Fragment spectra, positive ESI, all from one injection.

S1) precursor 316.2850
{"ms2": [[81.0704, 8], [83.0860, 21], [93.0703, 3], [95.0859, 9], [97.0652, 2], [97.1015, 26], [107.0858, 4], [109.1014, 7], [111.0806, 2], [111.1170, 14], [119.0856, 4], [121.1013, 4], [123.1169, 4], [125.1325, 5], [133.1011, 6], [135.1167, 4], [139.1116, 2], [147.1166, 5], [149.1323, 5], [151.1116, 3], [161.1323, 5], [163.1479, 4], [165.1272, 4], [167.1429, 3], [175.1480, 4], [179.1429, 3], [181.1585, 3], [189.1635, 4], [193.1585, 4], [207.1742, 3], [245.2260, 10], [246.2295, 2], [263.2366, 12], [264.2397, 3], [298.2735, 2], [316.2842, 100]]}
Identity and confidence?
Ion formula C18H38NO3+; adduct and structure open. Confidence 1.00. Retention 206 s.
Possible structures for C18H34O3 [M+NH4]+ (probability): FA 18:1+1O, CCCCCCCCC1OC1CCCCCCCC(=O)O, p=0.49; something else, p=0.51
Assigned peaks: 316.2842: C18H38NO3+ (precursor); 298.2735: C18H36NO2+ loss of H2O; 263.2366: C18H31O+ loss of 2 H2O + NH3; 245.2260: C18H29+ loss of H9NO3; 167.1429: C11H19O+; 165.1272: C11H17O+; 163.1479: C12H19+; 161.1323: C12H17+; 151.1116: C10H15O+; 149.1323: C11H17+; 147.1166: C11H15+; 139.1116: C9H15O+; 135.1167: C10H15+; 125.1325: C9H17+; 123.1169: C9H15+; 119.0856: C9H11+; 111.1170: C8H15+; 111.0806: C7H11O+; 109.1014: C8H13+; 107.0858: C8H11+; 97.1015: C7H13+; 97.0652: C6H9O+; 95.0859: C7H11+; 93.0703: C7H9+; 83.0860: C6H11+; 81.0704: C6H9+

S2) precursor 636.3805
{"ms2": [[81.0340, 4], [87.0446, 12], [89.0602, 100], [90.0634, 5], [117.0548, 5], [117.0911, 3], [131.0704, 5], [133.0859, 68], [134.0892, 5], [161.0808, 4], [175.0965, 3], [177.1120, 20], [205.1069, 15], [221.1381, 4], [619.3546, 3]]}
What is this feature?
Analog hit: HO-PEG13-OH | OCCOCCOCCOCCOCCOCCOCCOCCOCCOCCOCCOCCOCCO | [M+NH4]+ | delta +27.9949 | +CO. (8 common, 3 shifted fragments) Ion C27H58NO15+, neutral C27H54O15. The formula is firmer than the structure. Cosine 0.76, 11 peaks. Retention 163 s.
Assigned peaks: 221.1381: C10H21O5+; 205.1069: C9H17O5+; 177.1120: C8H17O4+; 161.0808: C7H13O4+; 117.0911: C6H13O2+; 117.0548: C5H9O3+; 89.0602: C4H9O2+; 87.0446: C4H7O2+

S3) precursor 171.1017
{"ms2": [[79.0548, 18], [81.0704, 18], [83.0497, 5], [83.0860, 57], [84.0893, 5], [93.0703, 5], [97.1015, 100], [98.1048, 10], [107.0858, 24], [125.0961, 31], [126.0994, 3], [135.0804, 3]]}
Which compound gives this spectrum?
Ion formula C9H15O3+; adduct and structure open. Confidence 1.00. Retention 165 s.
Assigned peaks: 125.0961: C8H13O+ loss of CH2O2; 107.0858: C8H11+ loss of CH2O2 + H2O; 97.1015: C7H13+ loss of C2H2O3; 93.0703: C7H9+ loss of C2H6O3; 83.0860: C6H11+ loss of C3H4O3; 83.0497: C5H7O+ loss of C4H8O2; 81.0704: C6H9+ loss of C3H6O3; 79.0548: C6H7+ loss of C3H8O3

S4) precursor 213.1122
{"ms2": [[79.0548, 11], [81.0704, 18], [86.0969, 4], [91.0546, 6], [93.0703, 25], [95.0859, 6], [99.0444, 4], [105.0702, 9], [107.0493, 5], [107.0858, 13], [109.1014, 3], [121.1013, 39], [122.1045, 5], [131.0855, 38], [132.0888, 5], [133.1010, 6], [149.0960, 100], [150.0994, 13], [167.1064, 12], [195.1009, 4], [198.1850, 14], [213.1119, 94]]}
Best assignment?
C11H17O4+; most likely C11H16O4 as [M+H]+. No structure assigned. Confidence 0.81. Retention 174 s.
Assigned peaks: 213.1119: C11H17O4+ (precursor); 195.1009: C11H15O3+ loss of H2O; 167.1064: C10H15O2+ loss of CH2O2; 149.0960: C10H13O+ loss of CH2O2 + H2O; 131.0855: C10H11+ loss of CH6O4; 107.0858: C8H11+; 107.0493: C7H7O+; 105.0702: C8H9+; 99.0444: C5H7O2+; 95.0859: C7H11+; 93.0703: C7H9+; 91.0546: C7H7+; 81.0704: C6H9+; 79.0548: C6H7+

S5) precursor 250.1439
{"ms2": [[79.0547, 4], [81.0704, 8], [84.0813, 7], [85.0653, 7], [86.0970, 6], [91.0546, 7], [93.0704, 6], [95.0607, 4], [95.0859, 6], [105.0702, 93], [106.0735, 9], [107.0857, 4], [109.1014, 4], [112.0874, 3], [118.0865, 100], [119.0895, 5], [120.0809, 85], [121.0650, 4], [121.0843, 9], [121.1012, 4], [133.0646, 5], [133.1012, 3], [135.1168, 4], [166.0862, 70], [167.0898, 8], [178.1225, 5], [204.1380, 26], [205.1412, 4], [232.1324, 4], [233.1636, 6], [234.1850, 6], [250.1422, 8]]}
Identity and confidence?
Ion formula C14H20NO3+; adduct and structure open. Likely class: Carboxylic acids and derivatives. Confidence 1.00. Retention 208 s.
Assigned peaks: 250.1422: C14H20NO3+ (precursor); 204.1380: C13H18NO+ loss of CH2O2; 178.1225: C11H16NO+ loss of C3H4O2; 166.0862: C9H12NO2+ loss of C5H8O; 133.0646: C9H9O+; 120.0809: C8H10N+; 118.0865: C5H12NO2+; 109.1014: C8H13+; 107.0857: C8H11+; 105.0702: C8H9+; 95.0859: C7H11+; 93.0704: C7H9+; 91.0546: C7H7+; 86.0970: C5H12N+; 85.0653: C5H9O+; 84.0813: C5H10N+; 81.0704: C6H9+

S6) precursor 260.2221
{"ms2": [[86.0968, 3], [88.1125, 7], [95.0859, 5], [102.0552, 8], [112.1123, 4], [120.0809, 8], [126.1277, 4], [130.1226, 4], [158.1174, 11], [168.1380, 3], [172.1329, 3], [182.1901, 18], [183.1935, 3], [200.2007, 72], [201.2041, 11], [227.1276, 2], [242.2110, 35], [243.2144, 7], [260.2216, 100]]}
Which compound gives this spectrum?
C14H30NO3+; most likely C14H29NO3 as [M+H]+. No structure assigned. Confidence 0.99. Retention 180 s.
Assigned peaks: 260.2216: C14H30NO3+ (precursor); 242.2110: C14H28NO2+ loss of H2O; 200.2007: C12H26NO+ loss of C2H4O2; 182.1901: C12H24N+ loss of C2H6O3; 158.1174: C8H16NO2+; 130.1226: C7H16NO+; 126.1277: C8H16N+; 120.0809: C8H10N+; 112.1123: C7H14N+; 102.0552: C4H8NO2+; 95.0859: C7H11+; 88.1125: C5H14N+; 86.0968: C5H12N+

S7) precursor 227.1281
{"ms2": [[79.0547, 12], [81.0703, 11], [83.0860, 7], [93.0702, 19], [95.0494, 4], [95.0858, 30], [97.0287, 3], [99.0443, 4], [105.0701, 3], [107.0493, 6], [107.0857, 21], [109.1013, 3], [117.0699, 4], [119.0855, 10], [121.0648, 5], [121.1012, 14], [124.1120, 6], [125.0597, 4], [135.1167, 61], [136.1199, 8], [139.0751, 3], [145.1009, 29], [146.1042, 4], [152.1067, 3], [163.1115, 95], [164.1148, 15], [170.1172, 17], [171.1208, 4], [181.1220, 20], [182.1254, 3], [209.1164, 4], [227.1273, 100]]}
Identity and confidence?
C12H19O4+; most likely C12H18O4 as [M+H]+. No structure assigned. Confidence 0.91. Retention 200 s.
Assigned peaks: 227.1273: C12H19O4+ (precursor); 181.1220: C11H17O2+ loss of CH2O2; 163.1115: C11H15O+ loss of CH2O2 + H2O; 145.1009: C11H13+ loss of CH6O4; 135.1167: C10H15+ loss of C2H4O4; 125.0597: C7H9O2+; 121.0648: C8H9O+; 119.0855: C9H11+; 117.0699: C9H9+; 107.0857: C8H11+; 107.0493: C7H7O+; 99.0443: C5H7O2+; 95.0858: C7H11+; 95.0494: C6H7O+; 93.0702: C7H9+; 83.0860: C6H11+; 81.0703: C6H9+; 79.0547: C6H7+

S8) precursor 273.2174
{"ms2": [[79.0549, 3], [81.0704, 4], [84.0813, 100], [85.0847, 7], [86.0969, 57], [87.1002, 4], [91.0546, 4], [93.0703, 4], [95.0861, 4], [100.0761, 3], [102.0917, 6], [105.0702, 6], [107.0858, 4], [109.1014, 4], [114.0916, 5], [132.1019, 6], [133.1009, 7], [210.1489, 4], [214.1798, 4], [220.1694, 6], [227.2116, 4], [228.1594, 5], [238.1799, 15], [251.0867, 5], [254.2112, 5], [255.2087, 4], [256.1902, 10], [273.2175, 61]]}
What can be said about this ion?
Ion formula C14H29N2O3+; adduct and structure open. Confidence 0.97. Retention 163 s.
Assigned peaks: 273.2175: C14H29N2O3+ (precursor); 256.1902: C14H26NO3+ loss of NH3; 238.1799: C14H24NO2+ loss of H2O + NH3; 228.1594: C12H22NO3+ loss of C2H7N; 220.1694: C14H22NO+ loss of 2 H2O + NH3; 214.1798: C12H24NO2+ loss of C2H5NO; 210.1489: C12H20NO2+ loss of C2H9NO; 132.1019: C6H14NO2+; 114.0916: C6H12NO+; 109.1014: C8H13+; 107.0858: C8H11+; 105.0702: C8H9+; 102.0917: C5H12NO+; 95.0861: C7H11+; 93.0703: C7H9+; 86.0969: C5H12N+; 84.0813: C5H10N+

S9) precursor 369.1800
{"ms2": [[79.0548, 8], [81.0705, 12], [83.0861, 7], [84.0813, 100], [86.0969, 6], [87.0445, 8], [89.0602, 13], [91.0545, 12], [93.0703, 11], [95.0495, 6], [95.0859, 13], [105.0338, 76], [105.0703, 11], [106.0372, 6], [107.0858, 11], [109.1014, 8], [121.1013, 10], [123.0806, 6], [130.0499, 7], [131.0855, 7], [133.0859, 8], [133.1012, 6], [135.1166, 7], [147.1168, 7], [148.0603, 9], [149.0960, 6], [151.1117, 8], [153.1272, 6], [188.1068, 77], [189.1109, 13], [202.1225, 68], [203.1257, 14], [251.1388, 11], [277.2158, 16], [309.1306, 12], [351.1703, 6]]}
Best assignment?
C21H25N2O4+; most likely C21H24N2O4 as [M+H]+. No structure assigned. Confidence 0.96. Retention 208 s.
Possible structures for C21H24N2O4 [M+H]+ (probability): O=C(Cc1ccccc1)NCCCCC(NC(=O)c1ccccc1)C(=O)O (in silico), p=0.13; phenacyl 2-amino-6-benzamidohexanoate, NC(CCCCNC(=O)c1ccccc1)C(=O)OCC(=O)c1ccccc1, p=0.06; something else, p=0.81
Assigned peaks: 351.1703: C21H23N2O3+ loss of H2O; 251.1388: C13H19N2O3+; 202.1225: C13H16NO+; 188.1068: C12H14NO+; 153.1272: C10H17O+; 151.1117: C10H15O+; 149.0960: C10H13O+; 148.0603: C5H10NO4+; 147.1168: C11H15+; 135.1166: C10H15+; 131.0855: C10H11+; 130.0499: C5H8NO3+; 123.0806: C8H11O+; 109.1014: C8H13+; 107.0858: C8H11+; 105.0703: C8H9+; 105.0338: C7H5O+; 95.0859: C7H11+; 95.0495: C6H7O+; 93.0703: C7H9+; 91.0545: C7H7+; 87.0445: C4H7O2+; 86.0969: C5H12N+; 84.0813: C5H10N+; 83.0861: C6H11+; 81.0705: C6H9+; 79.0548: C6H7+

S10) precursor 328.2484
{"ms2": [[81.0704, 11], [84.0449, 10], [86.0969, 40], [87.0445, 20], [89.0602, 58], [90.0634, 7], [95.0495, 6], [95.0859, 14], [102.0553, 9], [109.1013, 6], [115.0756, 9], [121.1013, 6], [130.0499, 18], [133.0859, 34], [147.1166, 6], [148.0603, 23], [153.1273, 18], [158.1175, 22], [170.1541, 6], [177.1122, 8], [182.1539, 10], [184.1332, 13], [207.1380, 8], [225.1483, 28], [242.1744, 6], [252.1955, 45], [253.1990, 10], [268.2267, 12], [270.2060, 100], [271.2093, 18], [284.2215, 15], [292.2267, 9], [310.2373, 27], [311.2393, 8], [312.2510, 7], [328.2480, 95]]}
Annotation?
Ion formula C18H34NO4+; adduct and structure open. Confidence 0.99. Retention 169 s.
Assigned peaks: 328.2480: C18H34NO4+ (precursor); 310.2373: C18H32NO3+ loss of H2O; 292.2267: C18H30NO2+ loss of 2 H2O; 284.2215: C16H30NO3+ loss of C2H4O; 270.2060: C15H28NO3+ loss of C3H6O; 268.2267: C16H30NO2+ loss of C2H4O2; 252.1955: C15H26NO2+ loss of C3H8O2; 242.1744: C13H24NO3+ loss of C5H10O; 225.1483: C13H21O3+; 184.1332: C10H18NO2+; 182.1539: C11H20NO+; 170.1541: C10H20NO+; 158.1175: C8H16NO2+; 153.1273: C10H17O+; 148.0603: C5H10NO4+; 147.1166: C11H15+; 130.0499: C5H8NO3+; 115.0756: C6H11O2+; 109.1013: C8H13+; 102.0553: C4H8NO2+; 95.0859: C7H11+; 95.0495: C6H7O+; 87.0445: C4H7O2+; 86.0969: C5H12N+; 84.0449: C4H6NO+; 81.0704: C6H9+

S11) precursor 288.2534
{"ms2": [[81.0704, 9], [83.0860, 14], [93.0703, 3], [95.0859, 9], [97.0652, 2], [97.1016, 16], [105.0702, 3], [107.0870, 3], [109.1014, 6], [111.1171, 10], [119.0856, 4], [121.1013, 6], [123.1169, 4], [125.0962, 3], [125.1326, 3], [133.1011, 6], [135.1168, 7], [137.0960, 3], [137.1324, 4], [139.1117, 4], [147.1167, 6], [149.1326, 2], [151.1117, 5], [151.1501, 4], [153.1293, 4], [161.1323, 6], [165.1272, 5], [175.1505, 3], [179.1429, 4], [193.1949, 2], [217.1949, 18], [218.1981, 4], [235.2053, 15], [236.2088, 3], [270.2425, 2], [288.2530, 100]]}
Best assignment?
C16H34NO3+; most likely C16H30O3 as [M+NH4]+. No structure assigned. Confidence 0.93. Retention 175 s.
Assigned peaks: 288.2530: C16H34NO3+ (precursor); 270.2425: C16H32NO2+ loss of H2O; 235.2053: C16H27O+ loss of 2 H2O + NH3; 217.1949: C16H25+ loss of H9NO3; 193.1949: C14H25+ loss of C2H9NO3; 151.1117: C10H15O+; 149.1326: C11H17+; 147.1167: C11H15+; 139.1117: C9H15O+; 137.1324: C10H17+; 137.0960: C9H13O+; 135.1168: C10H15+; 125.1326: C9H17+; 125.0962: C8H13O+; 123.1169: C9H15+; 119.0856: C9H11+; 111.1171: C8H15+; 109.1014: C8H13+; 105.0702: C8H9+; 97.1016: C7H13+; 97.0652: C6H9O+; 95.0859: C7H11+; 93.0703: C7H9+; 83.0860: C6H11+; 81.0704: C6H9+

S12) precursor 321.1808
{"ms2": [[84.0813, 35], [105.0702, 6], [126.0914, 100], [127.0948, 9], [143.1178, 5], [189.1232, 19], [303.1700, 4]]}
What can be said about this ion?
C17H25N2O4+; most likely C17H24N2O4 as [M+H]+. No structure assigned. Likely class: Carboxylic acids and derivatives. Confidence 0.84. Retention 161 s.
Possible structures for C17H24N2O4 [M+H]+ (probability): CC(=O)NCCCCC(NC(=O)CCc1ccccc1)C(=O)O (in silico), p=0.11; CC(=O)NC(CCCCNC(=O)CCc1ccccc1)C(=O)O (in silico), p=0.04; something else, p=0.85
Assigned peaks: 189.1232: C8H17N2O3+; 143.1178: C7H15N2O+; 126.0914: C7H12NO+; 105.0702: C8H9+; 84.0813: C5H10N+

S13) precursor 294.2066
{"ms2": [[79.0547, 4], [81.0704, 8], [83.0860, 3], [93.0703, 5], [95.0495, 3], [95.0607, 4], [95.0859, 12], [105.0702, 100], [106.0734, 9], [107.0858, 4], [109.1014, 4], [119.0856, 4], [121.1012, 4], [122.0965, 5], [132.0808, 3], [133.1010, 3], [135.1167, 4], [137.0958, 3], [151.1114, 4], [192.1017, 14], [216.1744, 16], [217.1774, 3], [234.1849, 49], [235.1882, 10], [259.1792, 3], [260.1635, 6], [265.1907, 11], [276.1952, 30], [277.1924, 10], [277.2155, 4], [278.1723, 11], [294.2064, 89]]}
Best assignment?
Ion formula C17H28NO3+; adduct and structure open. Confidence 1.00. Retention 199 s.
Assigned peaks: 294.2064: C17H28NO3+ (precursor); 276.1952: C17H26NO2+ loss of H2O; 234.1849: C15H24NO+ loss of C2H4O2; 216.1744: C15H22N+ loss of C2H6O3; 192.1017: C11H14NO2+; 122.0965: C8H12N+; 119.0856: C9H11+; 109.1014: C8H13+; 107.0858: C8H11+; 105.0702: C8H9+; 95.0859: C7H11+; 93.0703: C7H9+; 81.0704: C6H9+; 79.0547: C6H7+

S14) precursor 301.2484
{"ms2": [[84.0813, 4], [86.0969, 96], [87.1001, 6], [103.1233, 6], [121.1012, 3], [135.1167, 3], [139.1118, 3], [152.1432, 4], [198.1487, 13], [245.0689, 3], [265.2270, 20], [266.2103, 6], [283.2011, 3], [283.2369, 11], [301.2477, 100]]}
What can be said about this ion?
C16H33N2O3+; most likely C16H32N2O3 as [M+H]+. No structure assigned. Confidence 0.94. Retention 167 s.
Possible structures for C16H32N2O3 [M+H]+ (probability): NCCCCCNC(=O)CCCCCCCCCC(=O)O (in silico), p=0.15; something else, p=0.85
Assigned peaks: 301.2477: C16H33N2O3+ (precursor); 265.2270: C16H29N2O+ loss of 2 H2O; 198.1487: C11H20NO2+; 152.1432: C10H18N+; 103.1233: C5H15N2+; 86.0969: C5H12N+; 84.0813: C5H10N+

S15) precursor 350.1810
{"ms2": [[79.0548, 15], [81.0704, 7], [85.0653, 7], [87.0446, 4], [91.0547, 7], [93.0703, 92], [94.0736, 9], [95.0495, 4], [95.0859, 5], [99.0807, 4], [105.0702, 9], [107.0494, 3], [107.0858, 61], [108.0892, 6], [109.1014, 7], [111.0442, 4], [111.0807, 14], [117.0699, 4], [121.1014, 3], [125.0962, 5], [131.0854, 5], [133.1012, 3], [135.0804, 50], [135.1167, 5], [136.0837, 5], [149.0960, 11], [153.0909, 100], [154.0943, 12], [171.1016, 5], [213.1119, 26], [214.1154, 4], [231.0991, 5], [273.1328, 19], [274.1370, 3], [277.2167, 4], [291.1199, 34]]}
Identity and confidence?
C15H28NO8+; most likely C15H24O8 as [M+NH4]+. No structure assigned. Confidence 0.99. Retention 209 s.
Assigned peaks: 273.1328: C13H21O6+ loss of C2H7NO2; 213.1119: C11H17O4+; 171.1016: C9H15O3+; 153.0909: C9H13O2+; 149.0960: C10H13O+; 135.1167: C10H15+; 135.0804: C9H11O+; 131.0854: C10H11+; 125.0962: C8H13O+; 117.0699: C9H9+; 111.0807: C7H11O+; 109.1014: C8H13+; 107.0858: C8H11+; 105.0702: C8H9+; 99.0807: C6H11O+; 95.0859: C7H11+; 93.0703: C7H9+; 91.0547: C7H7+; 85.0653: C5H9O+; 81.0704: C6H9+; 79.0548: C6H7+

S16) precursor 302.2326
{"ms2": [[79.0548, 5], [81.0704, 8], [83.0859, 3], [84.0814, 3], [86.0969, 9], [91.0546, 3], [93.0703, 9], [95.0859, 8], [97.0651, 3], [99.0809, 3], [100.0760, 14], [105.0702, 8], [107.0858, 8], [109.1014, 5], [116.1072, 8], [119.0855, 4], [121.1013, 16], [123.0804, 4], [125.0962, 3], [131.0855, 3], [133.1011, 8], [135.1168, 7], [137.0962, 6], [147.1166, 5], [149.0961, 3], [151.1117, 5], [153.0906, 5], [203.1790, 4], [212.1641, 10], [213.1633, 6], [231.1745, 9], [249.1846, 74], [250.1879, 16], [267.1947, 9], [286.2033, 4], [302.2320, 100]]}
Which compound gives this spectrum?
C16H32NO4+; most likely C16H28O4 as [M+NH4]+. No structure assigned. Confidence 0.94. Retention 178 s.
Assigned peaks: 302.2320: C16H32NO4+ (precursor); 286.2033: C15H28NO4+ loss of CH4; 267.1947: C16H27O3+ loss of H2O + NH3; 249.1846: C16H25O2+ loss of 2 H2O + NH3; 231.1745: C16H23O+ loss of H9NO3; 213.1633: C16H21+ loss of H11NO4; 212.1641: C12H22NO2+ loss of C4H10O2; 203.1790: C15H23+ loss of CH9NO4; 153.0906: C9H13O2+; 151.1117: C10H15O+; 149.0961: C10H13O+; 147.1166: C11H15+; 137.0962: C9H13O+; 135.1168: C10H15+; 131.0855: C10H11+; 125.0962: C8H13O+; 123.0804: C8H11O+; 119.0855: C9H11+; 109.1014: C8H13+; 107.0858: C8H11+; 105.0702: C8H9+; 99.0809: C6H11O+; 97.0651: C6H9O+; 95.0859: C7H11+; 93.0703: C7H9+; 91.0546: C7H7+; 83.0859: C6H11+; 81.0704: C6H9+; 79.0548: C6H7+

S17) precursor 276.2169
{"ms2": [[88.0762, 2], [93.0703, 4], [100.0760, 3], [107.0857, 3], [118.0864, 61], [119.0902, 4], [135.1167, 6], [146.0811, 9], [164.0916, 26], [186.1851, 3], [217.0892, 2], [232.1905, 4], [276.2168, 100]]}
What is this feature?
C14H30NO4+; most likely C14H30NO4 as [M]+. No structure assigned. Confidence 0.90. Retention 171 s.
Possible structures for C14H30NO4 [M]+ (probability): CCCCCCCC[N+](CCO)(CCO)CC(=O)O (in silico), p=0.22; something else, p=0.78
Assigned peaks: 276.2168: C14H30NO4+ (precursor); 232.1905: C12H26NO3+ loss of C2H4O; 186.1851: C11H24NO+ loss of C3H6O3; 164.0916: C6H14NO4+; 146.0811: C6H12NO3+; 135.1167: C10H15+; 118.0864: C5H12NO2+; 107.0857: C8H11+; 100.0760: C5H10NO+; 93.0703: C7H9+

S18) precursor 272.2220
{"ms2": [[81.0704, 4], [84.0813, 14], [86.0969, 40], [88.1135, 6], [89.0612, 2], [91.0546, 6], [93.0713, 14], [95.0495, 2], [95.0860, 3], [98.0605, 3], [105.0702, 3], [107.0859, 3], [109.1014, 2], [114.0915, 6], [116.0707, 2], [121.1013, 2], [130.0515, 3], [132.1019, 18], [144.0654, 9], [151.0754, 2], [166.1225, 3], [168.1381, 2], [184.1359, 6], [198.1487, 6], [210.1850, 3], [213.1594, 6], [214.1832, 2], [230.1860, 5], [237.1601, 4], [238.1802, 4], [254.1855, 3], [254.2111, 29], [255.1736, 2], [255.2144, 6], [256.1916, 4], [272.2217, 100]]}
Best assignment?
C15H30NO3+; most likely C15H29NO3 as [M+H]+. No structure assigned. Confidence 0.76. Retention 175 s.
Assigned peaks: 272.2217: C15H30NO3+ (precursor); 256.1916: C14H26NO3+ loss of CH4; 254.2111: C15H28NO2+ loss of H2O; 238.1802: C14H24NO2+ loss of CH6O; 210.1850: C13H24NO+ loss of C2H6O2; 198.1487: C11H20NO2+ loss of C4H10O; 168.1381: C10H18NO+; 144.0654: C6H10NO3+; 132.1019: C6H14NO2+; 116.0707: C5H10NO2+; 114.0915: C6H12NO+; 109.1014: C8H13+; 107.0859: C8H11+; 105.0702: C8H9+; 98.0605: C5H8NO+; 95.0860: C7H11+; 95.0495: C6H7O+; 91.0546: C7H7+; 86.0969: C5H12N+; 84.0813: C5H10N+; 81.0704: C6H9+

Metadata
Species: Homo sapiens
Mass spectrometer: Q Exactive
Preparation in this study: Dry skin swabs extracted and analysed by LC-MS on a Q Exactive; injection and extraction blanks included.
Sample metadata: time: 14 days since placement; clinical group: post rupture; material: skin swab, left hip (dry swab)
Dataset: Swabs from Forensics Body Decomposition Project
Keywords: Corpse, Swab, Decomposition
Repository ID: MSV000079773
